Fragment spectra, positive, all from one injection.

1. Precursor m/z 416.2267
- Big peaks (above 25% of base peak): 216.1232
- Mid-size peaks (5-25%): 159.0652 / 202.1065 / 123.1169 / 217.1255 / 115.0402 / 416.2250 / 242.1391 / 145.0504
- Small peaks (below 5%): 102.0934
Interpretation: C20H34NO8+; most likely C20H33NO8 as [M+H]+. No structure assigned. Confidence 0.98. Retention 170 s.
Peak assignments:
416.2250 = C20H34NO8+ (precursor)
242.1391 = C12H20NO4+
216.1232 = C10H18NO4+
159.0652 = C7H11O4+
145.0504 = C6H9O4+
123.1169 = C9H15+
115.0402 = C5H7O3+
Candidates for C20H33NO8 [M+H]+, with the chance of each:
COC(=O)CCC(=O)OCCN1C(C)(C)CC(OC(=O)CCC(=O)O)CC1(C)C (in silico) 0.17
not listed 0.83

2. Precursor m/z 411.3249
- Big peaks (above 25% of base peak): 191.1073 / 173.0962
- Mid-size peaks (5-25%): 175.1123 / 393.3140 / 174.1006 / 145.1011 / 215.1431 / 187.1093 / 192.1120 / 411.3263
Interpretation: Composition C28H43O2+; not identified further. Likely class: Steroids and steroid derivatives. Confidence 1.00. Retention 466 s.
Peak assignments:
411.3263 = C28H43O2+ (precursor)
393.3140 = C28H41O+
215.1431 = C15H19O+
191.1073 = C12H15O2+
175.1123 = C12H15O+
173.0962 = C12H13O+
145.1011 = C11H13+

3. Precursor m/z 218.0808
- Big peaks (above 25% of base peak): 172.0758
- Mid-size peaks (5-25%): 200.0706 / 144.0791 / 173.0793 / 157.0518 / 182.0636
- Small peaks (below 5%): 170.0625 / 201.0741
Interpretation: C12H12NO3+; most likely C12H11NO3 as [M+H]+. No structure assigned. Confidence 0.92. Retention 195 s.
Peak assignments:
200.0706 = C12H10NO2+
172.0758 = C11H10NO+

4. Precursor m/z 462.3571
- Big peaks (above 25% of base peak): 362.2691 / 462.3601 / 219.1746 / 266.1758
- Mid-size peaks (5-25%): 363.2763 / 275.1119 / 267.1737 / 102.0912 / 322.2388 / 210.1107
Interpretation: C28H48NO4+; most likely C28H47NO4 as [M+H]+. No structure assigned. Confidence 0.92. Retention 302 s.
Peak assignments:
462.3601 = C28H48NO4+ (precursor)
363.2763 = C22H37NO3+•
362.2691 = C22H36NO3+
322.2388 = C19H32NO3+
266.1758 = C15H24NO3+
219.1746 = C15H23O+
102.0912 = C5H12NO+
Candidates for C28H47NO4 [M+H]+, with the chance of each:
CC(C)(C)c1cc(CCC(=O)OCCN2C(C)(C)CC(O)CC2(C)C)cc(C(C)(C)C)c1O (in silico) 0.21
CC(C)(C)c1cc(CCC(=O)OC2CC(C)(C)N(CCO)C(C)(C)C2)cc(C(C)(C)C)c1O 0.04
CCCCc1cc(CCC(=O)OCCN2C(C)(C)CC(O)CC2(C)C)cc(CCCC)c1O 0.04
not listed 0.71

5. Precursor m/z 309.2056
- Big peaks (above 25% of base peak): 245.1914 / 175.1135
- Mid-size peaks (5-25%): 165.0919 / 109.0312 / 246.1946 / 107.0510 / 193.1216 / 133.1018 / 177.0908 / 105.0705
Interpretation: Composition C18H29O4+; not identified further. Confidence 1.00. Retention 329 s.
Peak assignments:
245.1914 = C17H25O+
177.0908 = C11H13O2+
175.1135 = C12H15O+
165.0919 = C10H13O2+
133.1018 = C10H13+
105.0705 = C8H9+

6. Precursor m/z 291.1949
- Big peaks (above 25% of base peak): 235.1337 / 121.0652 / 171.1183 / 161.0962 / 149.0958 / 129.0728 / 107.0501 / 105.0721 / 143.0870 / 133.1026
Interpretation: Composition C18H27O3+; not identified further. Confidence 1.00. Retention 385 s.
Peak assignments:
235.1337 = C14H19O3+
171.1183 = C13H15+
161.0962 = C11H13O+
149.0958 = C10H13O+
143.0870 = C11H11+
133.1026 = C10H13+
121.0652 = C8H9O+
107.0501 = C7H7O+

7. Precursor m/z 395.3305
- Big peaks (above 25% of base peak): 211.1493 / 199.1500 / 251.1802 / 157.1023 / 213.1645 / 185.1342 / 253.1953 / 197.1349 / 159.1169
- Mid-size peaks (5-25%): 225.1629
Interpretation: Composition C28H43O+; not identified further. Likely class: Steroids and steroid derivatives. Confidence 1.00. Retention 430 s.
Peak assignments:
253.1953 = C19H25+
251.1802 = C19H23+
213.1645 = C16H21+
211.1493 = C16H19+
199.1500 = C15H19+
185.1342 = C14H17+
159.1169 = C12H15+
157.1023 = C12H13+

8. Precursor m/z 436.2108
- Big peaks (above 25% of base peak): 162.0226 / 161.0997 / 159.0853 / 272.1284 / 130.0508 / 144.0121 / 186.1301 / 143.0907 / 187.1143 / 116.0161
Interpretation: C18H34N3O7S+; most likely C18H33N3O7S as [M+H]+. No structure assigned. Likely class: Carboxylic acids and derivatives. Confidence 0.99. Retention 201 s.
Peak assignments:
162.0226 = C5H8NO3S+
161.0997 = C8H17OS+
159.0853 = C8H15OS+
144.0121 = C5H6NO2S+
130.0508 = C5H8NO3+
116.0161 = C4H6NOS+

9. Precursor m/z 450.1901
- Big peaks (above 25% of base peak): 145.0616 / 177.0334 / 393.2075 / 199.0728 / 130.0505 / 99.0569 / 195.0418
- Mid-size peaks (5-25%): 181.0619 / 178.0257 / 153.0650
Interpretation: C18H32N3O8S+; most likely C18H31N3O8S as [M+H]+. No structure assigned. Confidence 0.92. Retention 173 s.
Peak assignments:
199.0728 = C8H11N2O4+
195.0418 = C8H7N2O4+
181.0619 = C8H9N2O3+
178.0257 = C7H4N3O3+
145.0616 = C5H9N2O3+
130.0505 = C5H8NO3+

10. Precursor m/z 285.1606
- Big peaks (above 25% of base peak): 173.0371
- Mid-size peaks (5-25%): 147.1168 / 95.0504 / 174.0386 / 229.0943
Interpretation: C15H26O3P+; most likely C15H25O3P as [M+H]+. No structure assigned. Confidence 0.98. Retention 366 s.
Peak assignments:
173.0371 = C7H10O3P+
147.1168 = C11H15+

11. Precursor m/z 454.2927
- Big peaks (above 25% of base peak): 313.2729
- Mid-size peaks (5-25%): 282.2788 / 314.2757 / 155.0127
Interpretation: Lipid: LPE 16:0 (C21H44NO7P, [M+H]+). Retention 358 s.
Peak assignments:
313.2729 = C19H37O3+
282.2788 = C18H36NO+

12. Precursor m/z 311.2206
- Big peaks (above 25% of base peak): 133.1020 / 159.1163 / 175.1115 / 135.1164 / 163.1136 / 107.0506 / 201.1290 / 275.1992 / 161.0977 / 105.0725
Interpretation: Composition C18H31O4+; not identified further. Confidence 1.00. Retention 309 s.
Peak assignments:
161.0977 = C11H13O+
159.1163 = C12H15+
135.1164 = C10H15+
133.1020 = C10H13+
107.0506 = C7H7O+

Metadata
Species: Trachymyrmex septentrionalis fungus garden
Instrument: maXis
Sample metadata: extract: dichloromethane:methanol 2:1; method: C18 reversed phase, ESI positive, maXis Q-TOF; material: fungus garden
Project: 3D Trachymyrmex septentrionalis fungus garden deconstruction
